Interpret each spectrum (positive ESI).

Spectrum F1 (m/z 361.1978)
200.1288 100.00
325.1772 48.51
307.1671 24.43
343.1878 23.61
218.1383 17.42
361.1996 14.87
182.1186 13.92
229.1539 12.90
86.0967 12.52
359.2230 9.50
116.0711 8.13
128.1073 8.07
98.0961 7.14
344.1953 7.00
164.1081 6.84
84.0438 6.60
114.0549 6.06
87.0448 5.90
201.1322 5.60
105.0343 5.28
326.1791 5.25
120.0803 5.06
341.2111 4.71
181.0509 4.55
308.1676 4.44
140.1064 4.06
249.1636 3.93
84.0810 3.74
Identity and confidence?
Ion C16H29N2O7+, likely [M+H]+ of C16H28N2O7; structure open. Class: Carboxylic acids and derivatives. RT = 2.7 min.
Fragment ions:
- 84.0438: C4H6NO+
- 86.0967: C5H12N+
- 87.0448: C4H7O2+
- 98.0961: C6H12N+
- 105.0343: C7H5O+
- 114.0549: C5H8NO2+
- 116.0711: C5H10NO2+
- 120.0803: C8H10N+
- 128.1073: C7H14NO+
- 140.1064: C8H14NO+
- 164.1081: C10H14NO+
- 182.1186: C10H16NO2+
- 200.1288: C10H18NO3+
- 218.1383: C10H20NO4+
- 229.1539: C11H21N2O3+
- 307.1671: C16H23N2O4+
- 325.1772: C16H25N2O5+
- 343.1878: C16H27N2O6+
- 361.1996: C16H29N2O7+ (precursor)

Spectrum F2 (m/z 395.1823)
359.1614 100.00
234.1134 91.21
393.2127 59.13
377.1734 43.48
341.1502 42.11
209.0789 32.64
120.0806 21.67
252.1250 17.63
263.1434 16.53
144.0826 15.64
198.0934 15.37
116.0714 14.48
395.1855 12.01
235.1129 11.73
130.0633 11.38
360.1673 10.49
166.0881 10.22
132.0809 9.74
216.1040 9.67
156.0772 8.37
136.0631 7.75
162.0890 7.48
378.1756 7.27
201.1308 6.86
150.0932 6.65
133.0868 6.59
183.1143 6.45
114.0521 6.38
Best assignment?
Ion C19H27N2O7+, likely [M+H]+ of C19H26N2O7; structure open. RT = 2.8 min.
Fragment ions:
- 116.0714: C5H10NO2+
- 120.0806: C8H10N+
- 132.0809: C9H10N+
- 133.0868: C6H13O3+
- 234.1134: C13H16NO3+
- 235.1129: C17H15O+
- 252.1250: C16H16N2O+•
- 341.1502: C19H21N2O4+
- 359.1614: C19H23N2O5+
- 395.1855: C19H27N2O7+ (precursor)

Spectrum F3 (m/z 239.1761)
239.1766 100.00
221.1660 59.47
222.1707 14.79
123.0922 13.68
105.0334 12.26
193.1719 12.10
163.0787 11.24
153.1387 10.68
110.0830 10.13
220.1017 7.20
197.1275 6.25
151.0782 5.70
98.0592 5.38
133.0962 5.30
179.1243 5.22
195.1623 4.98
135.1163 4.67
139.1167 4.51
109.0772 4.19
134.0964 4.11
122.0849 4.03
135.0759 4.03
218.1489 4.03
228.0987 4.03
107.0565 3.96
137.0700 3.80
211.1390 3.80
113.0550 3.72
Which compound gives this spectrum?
Ion formula C13H23N2O2+; adduct and structure open. RT = 2.8 min.
Fragment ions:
- 98.0592: C5H8NO+
- 105.0334: C7H5O+
- 123.0922: C7H11N2+
- 134.0964: C9H12N+
- 135.1163: C10H15+
- 153.1387: C9H17N2+
- 221.1660: C13H21N2O+
- 239.1766: C13H23N2O2+ (precursor)

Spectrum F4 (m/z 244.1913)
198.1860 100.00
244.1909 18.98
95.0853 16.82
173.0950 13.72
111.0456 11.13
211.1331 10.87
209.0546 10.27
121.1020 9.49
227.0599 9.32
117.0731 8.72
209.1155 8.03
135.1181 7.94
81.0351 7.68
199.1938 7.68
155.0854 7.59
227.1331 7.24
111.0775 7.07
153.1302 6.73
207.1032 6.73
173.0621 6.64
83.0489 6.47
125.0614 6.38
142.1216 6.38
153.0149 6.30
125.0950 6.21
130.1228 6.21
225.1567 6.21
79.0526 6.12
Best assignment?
Ion formula C13H26NO3+; adduct and structure open. Class: Carboxylic acids and derivatives. RT = 3.0 min.
Fragment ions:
- 83.0489: C5H7O+
- 95.0853: C7H11+
- 121.1020: C9H13+
- 130.1228: C7H16NO+
- 198.1860: C12H24NO+
- 244.1909: C13H26NO3+ (precursor)

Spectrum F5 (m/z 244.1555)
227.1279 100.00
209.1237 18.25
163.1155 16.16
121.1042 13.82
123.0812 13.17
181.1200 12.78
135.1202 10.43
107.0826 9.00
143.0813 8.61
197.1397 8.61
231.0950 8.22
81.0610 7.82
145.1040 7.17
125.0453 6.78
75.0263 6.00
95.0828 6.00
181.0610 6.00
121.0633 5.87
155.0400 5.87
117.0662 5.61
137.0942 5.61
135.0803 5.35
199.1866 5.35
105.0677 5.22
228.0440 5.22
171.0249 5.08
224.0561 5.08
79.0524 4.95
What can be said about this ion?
Ion formula C12H22NO4+; adduct and structure open. RT = 3.3 min.
Fragment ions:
- 123.0812: C8H11O+
- 135.0803: C9H11O+
- 227.1279: C12H19O4+

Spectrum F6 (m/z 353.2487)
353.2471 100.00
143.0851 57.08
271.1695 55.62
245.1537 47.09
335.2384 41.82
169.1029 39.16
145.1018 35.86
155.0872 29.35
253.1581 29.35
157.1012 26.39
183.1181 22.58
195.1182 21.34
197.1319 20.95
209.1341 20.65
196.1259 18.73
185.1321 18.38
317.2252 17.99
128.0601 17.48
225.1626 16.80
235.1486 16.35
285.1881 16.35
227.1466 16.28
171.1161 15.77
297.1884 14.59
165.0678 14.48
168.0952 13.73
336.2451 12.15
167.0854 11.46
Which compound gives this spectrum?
Ion formula C24H33O2+; adduct and structure open. Class: Steroids and steroid derivatives. RT = 3.7 min.
Fragment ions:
- 143.0851: C11H11+
- 145.1018: C11H13+
- 157.1012: C12H13+
- 167.0854: C13H11+
- 171.1161: C13H15+
- 183.1181: C14H15+
- 185.1321: C14H17+
- 196.1259: C15H16+•
- 197.1319: C15H17+
- 235.1486: C18H19+
- 245.1537: C16H21O2+
- 253.1581: C18H21O+
- 271.1695: C18H23O2+
- 335.2384: C24H31O+
- 336.2451: C24H32O+•
- 353.2471: C24H33O2+ (precursor)

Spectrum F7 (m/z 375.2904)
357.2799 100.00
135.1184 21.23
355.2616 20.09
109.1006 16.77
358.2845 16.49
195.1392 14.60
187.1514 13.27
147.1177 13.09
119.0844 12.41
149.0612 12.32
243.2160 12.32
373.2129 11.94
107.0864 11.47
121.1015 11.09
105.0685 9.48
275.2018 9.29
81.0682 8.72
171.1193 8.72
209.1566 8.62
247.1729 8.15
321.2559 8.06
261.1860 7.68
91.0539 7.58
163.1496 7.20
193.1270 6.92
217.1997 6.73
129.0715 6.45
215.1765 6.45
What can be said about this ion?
Ion formula C24H39O3+; adduct and structure open. Class: Steroids and steroid derivatives. RT = 4.1 min.
Fragment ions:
- 91.0539: C7H7+
- 107.0864: C8H11+
- 109.1006: C8H13+
- 121.1015: C9H13+
- 147.1177: C11H15+
- 195.1392: C12H19O2+
- 261.1860: C17H25O2+
- 275.2018: C18H27O2+
- 357.2799: C24H37O2+

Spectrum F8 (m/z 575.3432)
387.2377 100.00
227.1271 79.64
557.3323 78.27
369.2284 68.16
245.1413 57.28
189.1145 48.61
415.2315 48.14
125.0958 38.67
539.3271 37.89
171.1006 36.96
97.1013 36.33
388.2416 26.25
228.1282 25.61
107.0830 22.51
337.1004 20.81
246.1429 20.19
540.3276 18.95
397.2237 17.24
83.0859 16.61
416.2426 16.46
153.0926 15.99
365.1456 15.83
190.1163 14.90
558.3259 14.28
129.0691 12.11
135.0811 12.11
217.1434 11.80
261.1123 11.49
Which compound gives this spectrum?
Ion C29H51O11+, likely [M+H]+ of C29H50O11; structure open. Class: Glycerolipids. RT = 4.4 min.
Fragment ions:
- 83.0859: C6H11+
- 97.1013: C7H13+
- 125.0958: C8H13O+
- 129.0691: C10H9+
- 135.0811: C9H11O+
- 217.1434: C11H21O4+
- 227.1271: C12H19O4+
- 261.1123: C15H17O4+
- 365.1456: C15H25O10+
- 369.2284: C20H33O6+
- 387.2377: C20H35O7+
- 397.2237: C21H33O7+
- 415.2315: C21H35O8+
- 416.2426: C21H36O8+•
- 557.3323: C29H49O10+

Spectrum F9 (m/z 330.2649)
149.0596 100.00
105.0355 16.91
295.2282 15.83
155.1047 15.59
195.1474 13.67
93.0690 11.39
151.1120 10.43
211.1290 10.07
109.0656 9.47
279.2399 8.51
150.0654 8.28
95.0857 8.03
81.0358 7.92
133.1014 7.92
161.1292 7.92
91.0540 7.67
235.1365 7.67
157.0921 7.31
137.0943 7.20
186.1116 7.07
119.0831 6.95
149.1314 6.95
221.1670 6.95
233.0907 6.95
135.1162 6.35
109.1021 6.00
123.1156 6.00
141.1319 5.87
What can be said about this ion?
Ion formula C18H36NO4+; adduct and structure open. RT = 4.6 min.
Fragment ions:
- 91.0540: C7H7+
- 95.0857: C7H11+
- 109.0656: C7H9O+
- 109.1021: C8H13+
- 133.1014: C10H13+
- 135.1162: C10H15+
- 149.0596: C9H9O2+
- 151.1120: C10H15O+
- 295.2282: C18H31O3+

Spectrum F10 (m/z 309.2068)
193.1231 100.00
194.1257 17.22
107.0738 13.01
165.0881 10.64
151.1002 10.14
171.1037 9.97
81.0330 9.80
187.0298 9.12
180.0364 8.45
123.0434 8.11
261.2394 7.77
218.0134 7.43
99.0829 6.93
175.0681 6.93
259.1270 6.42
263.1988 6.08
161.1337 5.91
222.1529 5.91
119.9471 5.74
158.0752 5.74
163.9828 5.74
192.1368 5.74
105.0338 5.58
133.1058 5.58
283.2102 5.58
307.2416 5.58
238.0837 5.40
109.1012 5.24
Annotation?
Ion formula C18H29O4+; adduct and structure open. RT = 5.1 min.
Fragment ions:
- 81.0330: C5H5O+
- 105.0338: C7H5O+
- 109.1012: C8H13+
- 123.0434: C7H7O2+
- 161.1337: C12H17+
- 193.1231: C12H17O2+

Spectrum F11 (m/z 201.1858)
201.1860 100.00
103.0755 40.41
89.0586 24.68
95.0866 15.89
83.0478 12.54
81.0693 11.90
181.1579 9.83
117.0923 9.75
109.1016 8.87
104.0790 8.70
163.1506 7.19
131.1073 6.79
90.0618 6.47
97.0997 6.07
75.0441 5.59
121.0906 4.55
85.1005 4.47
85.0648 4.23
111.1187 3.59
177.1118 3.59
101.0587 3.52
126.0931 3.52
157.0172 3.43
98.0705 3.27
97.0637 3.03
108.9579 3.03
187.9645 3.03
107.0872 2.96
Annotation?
Ion formula C12H25O2+; adduct and structure open. RT = 5.6 min.
Ranked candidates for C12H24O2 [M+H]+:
- Methyl undecanoate, CCCCCCCCCCC(=O)OC, p=12%
- Dodecanoic acid, CCCCCCCCCCCC(=O)O, p=5%
- not listed, p=83%
Fragment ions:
- 75.0441: C3H7O2+
- 81.0693: C6H9+
- 85.0648: C5H9O+
- 85.1005: C6H13+
- 95.0866: C7H11+
- 103.0755: C5H11O2+
- 109.1016: C8H13+
- 131.1073: C7H15O2+
- 201.1860: C12H25O2+ (precursor)

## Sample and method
Organism: Homo sapiens
Acquired on: maXis
Preparation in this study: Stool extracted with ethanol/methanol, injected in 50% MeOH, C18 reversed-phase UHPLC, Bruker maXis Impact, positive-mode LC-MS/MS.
Sample metadata: material: stool; extract: ethanol extraction; recent antibiotic use: <6 months; clinical group: rotavirus vaccine responder
Project: CMI - UVA Fecal Metabolomics 10.11.2018
